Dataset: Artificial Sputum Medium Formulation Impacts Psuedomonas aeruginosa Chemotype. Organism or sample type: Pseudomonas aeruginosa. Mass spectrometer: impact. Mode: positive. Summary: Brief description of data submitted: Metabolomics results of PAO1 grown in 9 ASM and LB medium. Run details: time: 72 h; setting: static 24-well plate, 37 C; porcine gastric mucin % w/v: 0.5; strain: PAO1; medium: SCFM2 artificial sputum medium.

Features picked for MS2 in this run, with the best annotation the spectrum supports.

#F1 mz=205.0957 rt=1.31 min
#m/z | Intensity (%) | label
91.0544 | 7 | C7H7+
115.0541 | 21 | C9H7+ loss of C2H6N2O2
116.0606 | 4 | 
117.0568 | 18 | C8H7N+•
118.0647 | 89 | C8H8N+ from *c1c[nH]c2ccccc12
119.0685 | 6 | 
127.0551 | 7 | 
130.0650 | 12 | C9H8N+ indolylmethyl (quinolinium)
132.0802 | 26 | C9H10N+ from *Cc1c[nH]c2ccccc12
133.0836 | 4 | 
142.0649 | 24 | C10H8N+ loss of CH5NO2
143.0731 | 35 | C10H9N+•
144.0802 | 28 | C10H10N+ loss of CH3NO2
145.0061 | 10 | 
145.0847 | 6 | 
146.0596 | 100 | C9H8NO+ loss of C2H5NO
147.0641 | 13 | 
159.0905 | 15 | C10H11N2+ tryptophan immonium
170.0603 | 16 | C11H8NO+ loss of H2O + NH3
171.0627 | 3 | 
188.0697 | 15 | C11H10NO2+ loss of NH3
189.0726 | 3 | 
Result: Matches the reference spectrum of Tryptophan. Formula C11H12N2O2, ion [M+H]+, structure NC(Cc1c[nH]c2ccccc12)C(=O)O.

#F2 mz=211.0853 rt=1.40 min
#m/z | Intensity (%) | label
94.0315 | 3 | 
98.0987 | 3 | 
98.9486 | 3 | 
98.9752 | 3 | 
107.0850 | 3 | 
114.0589 | 3 | 
140.9585 | 2 | 
142.0560 | 3 | 
167.0588 | 3 | 
168.0683 | 99 | C11H8N2+•
169.0731 | 11 | 
170.0737 | 2 | 
182.0838 | 10 | 
183.0920 | 67 | C12H11N2+ loss of CO
184.0964 | 6 | 
193.0791 | 3 | 
196.0628 | 37 | C12H8N2O+•
197.0659 | 12 | 
211.0877 | 100 | C13H11N2O+ (precursor)
Result: Neutral formula C13H10N2O ([M+H]+); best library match Pyocyanin, SMILES Cn1c2cccc(=O)c-2nc2ccccc21. Belongs to Organoheterocyclic compounds / Diazanaphthalenes.

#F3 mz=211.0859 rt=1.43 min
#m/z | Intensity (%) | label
98.9722 | 2 | 
105.0329 | 3 | 
110.9758 | 2 | 
118.0549 | 4 | 
124.0466 | 3 | 
129.0659 | 2 | 
130.9637 | 5 | 
139.0566 | 2 | 
158.0490 | 2 | 
162.1005 | 2 | 
168.0680 | 55 | C11H8N2+•
169.0718 | 3 | 
169.1303 | 2 | 
170.0407 | 2 | 
182.0729 | 3 | 
183.0912 | 26 | C12H11N2+ loss of CO
184.0909 | 4 | 
192.0676 | 2 | 
193.0746 | 3 | C13H9N2+ loss of H2O
196.0623 | 45 | C12H8N2O+•
197.0676 | 8 | 
211.0856 | 100 | C13H11N2O+ (precursor)
Result: [M+H]+ of Pyocyanin (C13H10N2O); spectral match. Cn1c2cccc(=O)c-2nc2ccccc21

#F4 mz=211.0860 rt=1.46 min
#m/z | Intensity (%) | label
77.0378 | 2 | 
106.0739 | 2 | 
107.0476 | 2 | 
118.0542 | 3 | 
124.0379 | 3 | 
127.9661 | 3 | 
156.9388 | 2 | 
166.0651 | 2 | 
167.0623 | 2 | 
168.0670 | 45 | C11H8N2+•
169.0710 | 6 | 
170.0754 | 2 | 
170.9159 | 2 | 
181.0759 | 2 | C12H9N2+ loss of CH2O
183.0910 | 46 | C12H11N2+ loss of CO
184.0937 | 7 | 
193.0768 | 4 | 
194.0800 | 2 | 
196.0618 | 39 | C12H8N2O+•
197.0702 | 5 | C12H9N2O+ loss of CH2
211.0863 | 100 | C13H11N2O+ (precursor)
Result: Level 2: Pyocyanin | C13H10N2O | [M+H]+ | Cn1c2cccc(=O)c-2nc2ccccc21

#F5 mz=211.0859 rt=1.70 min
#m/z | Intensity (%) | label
72.0448 | 2 | 
81.0716 | 2 | 
98.9754 | 2 | 
115.0273 | 2 | 
116.0510 | 2 | 
130.9631 | 3 | 
138.1284 | 2 | 
140.9582 | 3 | 
156.0483 | 2 | 
156.0800 | 2 | 
168.0677 | 76 | C11H8N2+•
169.0719 | 11 | 
181.0789 | 3 | 
182.0844 | 4 | 
183.0907 | 52 | C12H11N2+ loss of CO
184.0961 | 6 | 
192.0682 | 7 | 
193.0780 | 7 | 
196.0633 | 66 | C12H8N2O+•
197.0649 | 8 | 
209.0779 | 2 | 
211.0863 | 100 | C13H11N2O+ (precursor)
Result: Neutral formula C13H10N2O ([M+H]+); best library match Pyocyanin, SMILES Cn1c2cccc(=O)c-2nc2ccccc21.

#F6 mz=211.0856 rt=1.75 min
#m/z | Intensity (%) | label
110.0621 | 2 | 
118.0372 | 1 | 
118.0512 | 2 | 
121.0404 | 2 | 
127.9562 | 1 | 
129.9559 | 1 | 
130.9628 | 2 | 
142.0515 | 2 | 
142.9561 | 1 | 
168.0684 | 71 | C11H8N2+•
168.9444 | 1 | 
169.0719 | 11 | 
170.0742 | 2 | 
181.0754 | 5 | C12H9N2+ loss of CH2O
182.0838 | 6 | 
183.0909 | 46 | C12H11N2+ loss of CO
184.0939 | 5 | 
192.0695 | 2 | 
193.0727 | 2 | 
196.0626 | 53 | C12H8N2O+•
197.0659 | 6 | 
211.0860 | 100 | C13H11N2O+ (precursor)
Result: Neutral formula C13H10N2O ([M+H]+); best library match Pyocyanin, SMILES Cn1c2cccc(=O)c-2nc2ccccc21. Compound class: Diazanaphthalenes.

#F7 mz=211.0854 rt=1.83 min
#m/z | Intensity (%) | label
142.0597 | 1 | 
156.0831 | 1 | 
167.0731 | 1 | 
168.0675 | 70 | C11H8N2+•
169.0712 | 9 | 
181.0767 | 2 | C12H9N2+ loss of CH2O
182.0820 | 4 | 
183.0902 | 38 | C12H11N2+ loss of CO
184.0948 | 5 | 
185.1011 | 1 | 
193.0766 | 1 | C13H9N2+ loss of H2O
196.0621 | 43 | C12H8N2O+•
197.0673 | 5 | 
211.0854 | 100 | C13H11N2O+ (precursor)
Result: [M+H]+, C13H10N2O, Cn1c2cccc(=O)c-2nc2ccccc21, Pyocyanin [level 2]

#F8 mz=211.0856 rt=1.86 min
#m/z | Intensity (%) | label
166.0650 | 1 | 
167.0619 | 1 | 
168.0677 | 61 | C11H8N2+•
169.0710 | 7 | 
181.0758 | 1 | C12H9N2+ loss of CH2O
182.0829 | 4 | 
183.0906 | 38 | C12H11N2+ loss of CO
184.0938 | 4 | 
193.0755 | 2 | C13H9N2+ loss of H2O
196.0623 | 42 | C12H8N2O+•
197.0655 | 6 | 
211.0856 | 100 | C13H11N2O+ (precursor)
Result: Putatively Pyocyanin (C13H10N2O, [M+H]+): Cn1c2cccc(=O)c-2nc2ccccc21

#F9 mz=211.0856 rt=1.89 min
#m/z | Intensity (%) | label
140.0489 | 1 | 
166.0641 | 1 | 
167.0608 | 1 | C11H7N2+ loss of C2H4O
168.0674 | 72 | C11H8N2+•
169.0709 | 8 | 
181.0753 | 2 | C12H9N2+ loss of CH2O
182.0828 | 4 | 
183.0906 | 39 | C12H11N2+ loss of CO
184.0941 | 5 | 
193.0749 | 2 | C13H9N2+ loss of H2O
196.0623 | 49 | C12H8N2O+•
197.0655 | 6 | 
211.0855 | 100 | C13H11N2O+ (precursor)
Result: Putatively Pyocyanin (C13H10N2O, [M+H]+): Cn1c2cccc(=O)c-2nc2ccccc21

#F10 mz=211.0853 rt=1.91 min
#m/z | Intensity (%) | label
167.0595 | 1 | C11H7N2+ loss of C2H4O
168.0672 | 70 | C11H8N2+•
169.0704 | 8 | 
181.0753 | 2 | C12H9N2+ loss of CH2O
182.0829 | 5 | 
183.0904 | 37 | C12H11N2+ loss of CO
184.0936 | 5 | 
193.0744 | 1 | 
196.0620 | 45 | C12H8N2O+•
197.0649 | 6 | 
211.0852 | 100 | C13H11N2O+ (precursor)
Result: Neutral formula C13H10N2O ([M+H]+); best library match Pyocyanin, SMILES c12ccccc1n(C)c1cccc(=O)c-1n2. Class: Organoheterocyclic compounds / Diazanaphthalenes.

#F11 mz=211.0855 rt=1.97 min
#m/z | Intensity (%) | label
166.0647 | 1 | 
167.0602 | 1 | C11H7N2+ loss of C2H4O
168.0672 | 69 | C11H8N2+•
169.0707 | 7 | 
181.0752 | 2 | C12H9N2+ loss of CH2O
182.0828 | 5 | 
183.0906 | 40 | C12H11N2+ loss of CO
184.0938 | 5 | 
193.0741 | 2 | 
196.0622 | 46 | C12H8N2O+•
197.0652 | 5 | 
211.0855 | 100 | C13H11N2O+ (precursor)
Result: Pyocyanin, C13H10N2O, [M+H]+, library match (level 2). SMILES Cn1c2cccc(=O)c-2nc2ccccc21. Class: Organoheterocyclic compounds > Diazanaphthalenes.

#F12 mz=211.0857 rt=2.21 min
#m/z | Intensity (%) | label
120.0843 | 1 | 
127.9625 | 1 | 
132.0513 | 1 | 
142.0549 | 1 | 
148.9796 | 1 | 
151.0374 | 2 | 
154.0751 | 1 | 
155.0605 | 1 | 
157.0824 | 1 | 
166.0634 | 2 | 
168.0676 | 77 | C11H8N2+•
169.0693 | 6 | 
181.0763 | 4 | C12H9N2+ loss of CH2O
182.0843 | 5 | 
183.0910 | 45 | C12H11N2+ loss of CO
184.0943 | 4 | 
192.0677 | 2 | 
193.0731 | 2 | 
194.0689 | 1 | 
196.0624 | 44 | C12H8N2O+•
197.0683 | 7 | 
211.0860 | 100 | C13H11N2O+ (precursor)
Result: Putatively Pyocyanin (C13H10N2O, [M+H]+): Cn1c2cccc(=O)c-2nc2ccccc21. (Organoheterocyclic compounds / Diazanaphthalenes)

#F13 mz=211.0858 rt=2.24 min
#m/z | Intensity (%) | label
70.0664 | 1 | 
91.0525 | 1 | 
103.0547 | 2 | 
112.0362 | 1 | 
117.0571 | 2 | 
120.0827 | 1 | 
130.0707 | 1 | 
154.0662 | 1 | 
166.0655 | 2 | 
167.0612 | 1 | 
168.0675 | 81 | C11H8N2+•
169.0711 | 16 | 
181.0761 | 4 | C12H9N2+ loss of CH2O
182.0829 | 5 | 
183.0916 | 45 | C12H11N2+ loss of CO
184.0926 | 5 | 
192.0666 | 1 | 
193.0777 | 2 | 
196.0630 | 48 | C12H8N2O+•
197.0663 | 5 | 
201.0255 | 1 | 
211.0855 | 100 | C13H11N2O+ (precursor)
Result: [M+H]+ of Pyocyanin (C13H10N2O); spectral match. Cn1c2cccc(=O)c-2nc2ccccc21

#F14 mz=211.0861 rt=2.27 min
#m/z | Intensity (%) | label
88.0746 | 1 | 
100.0385 | 1 | 
120.0799 | 4 | 
123.0111 | 2 | 
141.0525 | 1 | 
142.9554 | 2 | 
154.0748 | 3 | 
163.0617 | 1 | 
168.0676 | 74 | C11H8N2+•
169.0714 | 10 | 
170.0600 | 1 | 
181.0773 | 2 | 
182.0826 | 7 | 
183.0576 | 1 | 
183.0915 | 45 | C12H11N2+ loss of CO
184.0928 | 7 | 
192.0685 | 1 | 
196.0632 | 51 | C12H8N2O+•
197.0668 | 7 | 
197.0962 | 1 | 
209.0777 | 1 | 
211.0863 | 100 | C13H11N2O+ (precursor)
Result: C13H10N2O, seen as [M+H]+. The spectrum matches Pyocyanin, Cn1c2cccc(=O)c-2nc2ccccc21 (MSI level 2).

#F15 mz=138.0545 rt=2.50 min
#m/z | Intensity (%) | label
65.0412 | 29 | 
92.0500 | 92 | C6H6N+ loss of CH2O2
93.0540 | 14 | 
98.9751 | 8 | 
111.0553 | 4 | 
120.0442 | 100 | C7H6NO+ loss of H2O
121.0450 | 18 | 
126.9726 | 4 | 
136.0633 | 4 | 
Result: Neutral formula C7H7NO2 ([M+H]+); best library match 2-Aminobenzoic acid, SMILES Nc1ccccc1C(=O)O.

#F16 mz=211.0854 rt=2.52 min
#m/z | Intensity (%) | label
70.0662 | 1 | 
86.0967 | 2 | 
117.0383 | 2 | 
127.9552 | 1 | 
138.1262 | 1 | 
138.9765 | 2 | 
143.0588 | 3 | 
154.0728 | 2 | 
166.1233 | 1 | 
168.0667 | 46 | 
169.0701 | 5 | 
181.0775 | 2 | 
182.0831 | 9 | C12H10N2+•
183.0902 | 40 | C12H11N2+ loss of CO
183.1491 | 1 | 
184.0944 | 7 | 
186.0557 | 1 | 
193.0752 | 2 | C13H9N2+ loss of H2O
194.0807 | 2 | 
196.0619 | 39 | C12H8N2O+•
197.0649 | 6 | 
211.0856 | 100 | C13H11N2O+ (precursor)
Result: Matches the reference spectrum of Pyocyanin. Formula C13H10N2O, ion [M+H]+, structure c1(=O)cccc2n(C)c3ccccc3nc1-2.

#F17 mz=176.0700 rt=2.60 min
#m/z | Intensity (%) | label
84.0806 | 3 | 
91.0539 | 4 | 
98.9742 | 4 | 
103.0559 | 4 | 
104.0498 | 4 | 
115.0559 | 2 | 
116.9862 | 4 | 
120.0453 | 7 | 
123.9502 | 2 | 
129.0437 | 4 | 
130.0652 | 36 | C9H8N+ loss of CH2O2
134.0582 | 4 | 
141.0742 | 3 | 
142.9504 | 2 | 
154.0674 | 2 | 
157.0727 | 2 | 
158.0596 | 5 | C10H8NO+ loss of H2O
159.0671 | 100 | C10H9NO+•
160.0697 | 18 | 
161.0467 | 3 | 
174.0875 | 2 | 
176.0702 | 16 | C10H10NO2+ (precursor)
Result: Likely formula C10H9NO2 ([M+H]+, ion C10H10NO2+). Confidence 0.96.
Possible structures for C10H9NO2 [M+H]+ (probability): 1-hydroxy-2-methylquinolin-4-one, Cc1cc(=O)c2ccccc2n1O (0.46) | not listed (0.54)

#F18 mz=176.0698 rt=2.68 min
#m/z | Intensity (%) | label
79.0557 | 1 | 
91.0540 | 2 | 
92.0604 | 2 | 
93.0574 | 4 | 
103.0533 | 4 | C8H7+ loss of C2H3NO2
106.0639 | 2 | 
116.0467 | 1 | 
117.0638 | 2 | 
119.0344 | 2 | 
120.0430 | 5 | 
120.0670 | 1 | 
130.0648 | 22 | C9H8N+ loss of CH2O2
131.0699 | 5 | 
132.0420 | 2 | 
134.0589 | 9 | C8H8NO+ loss of C2H2O
158.0594 | 15 | C10H8NO+ loss of H2O
158.9754 | 2 | 
159.0673 | 100 | C10H9NO+•
160.0706 | 14 | 
161.0498 | 3 | 
162.0578 | 1 | 
176.0710 | 23 | C10H10NO2+ (precursor)
Result: Likely formula C10H9NO2 ([M+H]+, ion C10H10NO2+). Likely class: Quinolines and derivatives. Confidence 0.97.
Possible structures for C10H9NO2 [M+H]+ (probability): 1-hydroxy-2-methylquinolin-4-one, Cc1cc(=O)c2ccccc2n1O (0.46) | not listed (0.54)

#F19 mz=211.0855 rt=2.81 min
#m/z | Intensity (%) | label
72.0476 | 3 | 
98.0626 | 3 | 
100.0054 | 2 | 
104.0488 | 2 | 
130.9629 | 2 | 
138.1263 | 3 | 
141.0527 | 3 | 
153.0675 | 2 | 
158.0726 | 3 | 
166.0635 | 3 | 
167.0722 | 3 | 
168.0676 | 86 | C11H8N2+•
169.0725 | 6 | 
181.0742 | 4 | 
182.0791 | 5 | 
183.0902 | 33 | C12H11N2+ loss of CO
184.0963 | 7 | 
190.0347 | 2 | 
193.0739 | 3 | 
196.0622 | 54 | C12H8N2O+•
197.0657 | 7 | 
211.0850 | 100 | C13H11N2O+ (precursor)
Result: Putatively Pyocyanin (C13H10N2O, [M+H]+): Cn1c2cccc(=O)c-2nc2ccccc21

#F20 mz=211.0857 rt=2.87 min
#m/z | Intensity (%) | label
85.9479 | 2 | 
101.0076 | 3 | 
101.0803 | 2 | 
112.9520 | 3 | 
121.0290 | 3 | 
123.0913 | 2 | 
150.0557 | 3 | 
150.0730 | 2 | 
158.0629 | 2 | 
160.0621 | 2 | 
167.0582 | 3 | 
168.0680 | 87 | C11H8N2+•
169.0714 | 10 | 
182.0824 | 7 | 
183.0919 | 38 | C12H11N2+ loss of CO
184.0959 | 6 | 
194.1185 | 3 | 
195.1101 | 2 | 
196.0621 | 40 | C12H8N2O+•
197.0663 | 10 | 
200.8871 | 2 | 
211.0851 | 100 | C13H11N2O+ (precursor)
Result: [M+H]+, C13H10N2O, c1(=O)cccc2n(C)c3ccccc3nc1-2, Pyocyanin [level 2]

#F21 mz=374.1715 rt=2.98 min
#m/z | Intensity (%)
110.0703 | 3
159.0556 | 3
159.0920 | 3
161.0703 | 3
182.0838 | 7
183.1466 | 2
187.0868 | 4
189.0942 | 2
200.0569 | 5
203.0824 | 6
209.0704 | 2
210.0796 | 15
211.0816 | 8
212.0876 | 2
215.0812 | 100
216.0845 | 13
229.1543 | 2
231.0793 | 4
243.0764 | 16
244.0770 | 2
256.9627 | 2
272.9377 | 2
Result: No annotation.

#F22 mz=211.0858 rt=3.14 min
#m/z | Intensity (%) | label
83.0495 | 2 | 
104.0505 | 2 | 
105.0455 | 2 | 
120.0466 | 2 | 
120.0674 | 2 | 
121.0283 | 3 | 
128.1052 | 2 | 
140.0014 | 2 | 
140.0495 | 2 | 
168.0682 | 53 | C11H8N2+•
169.0706 | 9 | 
170.0979 | 3 | 
181.0770 | 3 | 
182.0839 | 3 | 
183.0600 | 2 | 
183.0910 | 37 | C12H11N2+ loss of CO
183.9834 | 2 | 
184.0927 | 11 | 
193.0745 | 2 | C13H9N2+ loss of H2O
196.0619 | 35 | C12H8N2O+•
197.0668 | 8 | 
211.0863 | 100 | C13H11N2O+ (precursor)
Result: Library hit: Pyocyanin; C13H10N2O; [M+H]+; Cn1c2cccc(=O)c-2nc2ccccc21. (Organoheterocyclic compounds > Diazanaphthalenes)

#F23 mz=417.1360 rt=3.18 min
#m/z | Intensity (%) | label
98.0598 | 17 | C5H8NO+
100.0747 | 4 | C5H10NO+
124.0742 | 13 | C5H8N4+•
148.0415 | 4 | C5H10NO2S+
152.0640 | 4 | 
194.0486 | 11 | C9H7FN2O2+•
197.0663 | 9 | C7H9N4O3+
206.0506 | 21 | 
207.0559 | 68 | 
208.0581 | 4 | 
209.0494 | 5 | 
210.0786 | 6 | 
211.0849 | 100 | 
211.1464 | 6 | C16H19+
212.0934 | 46 | 
213.0990 | 9 | 
224.0919 | 4 | 
233.2040 | 4 | 
256.9619 | 4 | 
294.1230 | 7 | 
335.0528 | 4 | 
417.1364 | 43 | C20H22FN4O3S+ (precursor)
Result: Formula only (level 4): C20H21FN4O3S, [M+H]+.

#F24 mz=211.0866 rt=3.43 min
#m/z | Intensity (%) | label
96.9976 | 7 | 
114.9481 | 6 | 
118.0677 | 6 | 
125.9402 | 10 | 
130.0779 | 8 | C10H10+•
134.9200 | 6 | 
135.0131 | 6 | 
138.0170 | 6 | 
138.9617 | 6 | 
140.9547 | 5 | 
152.0582 | 6 | 
168.0681 | 61 | C11H8N2+•
169.0717 | 12 | 
172.0169 | 6 | 
180.0644 | 6 | 
182.0834 | 11 | C12H10N2+•
183.0534 | 7 | 
183.0906 | 37 | C12H11N2+ loss of CO
196.0617 | 17 | C12H8N2O+•
197.0638 | 8 | 
209.0482 | 6 | 
211.0854 | 100 | C13H11N2O+ (precursor)
Result: Likely formula C13H10N2O ([M+H]+, ion C13H11N2O+). Confidence 0.97.
Possible structures (probability): Pyocyanin, C[n+]1c2ccccc2nc2c([O-])cccc21 as [M+H]+ (0.36) | C[n+]1c2ccccc2nc2cc(O)ccc21 as [M]+ (0.04) | not listed (0.60)

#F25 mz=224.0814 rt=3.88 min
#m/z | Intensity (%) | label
84.0827 | 1 | 
140.9611 | 2 | 
150.9670 | 1 | 
152.0505 | 1 | 
153.0530 | 1 | 
154.0496 | 2 | 
171.0568 | 1 | 
178.0310 | 2 | 
179.0597 | 100 | C12H7N2+ loss of CH3NO
180.0634 | 13 | 
181.0755 | 7 | C12H9N2+ loss of HNCO
196.0864 | 3 | 
197.0716 | 4 | 
207.0547 | 53 | C13H7N2O+ loss of NH3
208.0573 | 7 | 
224.0820 | 3 | C13H10N3O+ (precursor)
Result: [M+H]+ of C13H9N3O: phenazine-1-carboxamide, NC(=O)c1cccc2nc3ccccc3nc12. Likely class: Diazanaphthalenes. Confidence 0.94.
Possible structures for C13H9N3O [M+H]+ (probability): phenazine-1-carboxamide, NC(=O)c1cccc2nc3ccccc3nc12 (0.94) | not listed (0.06)
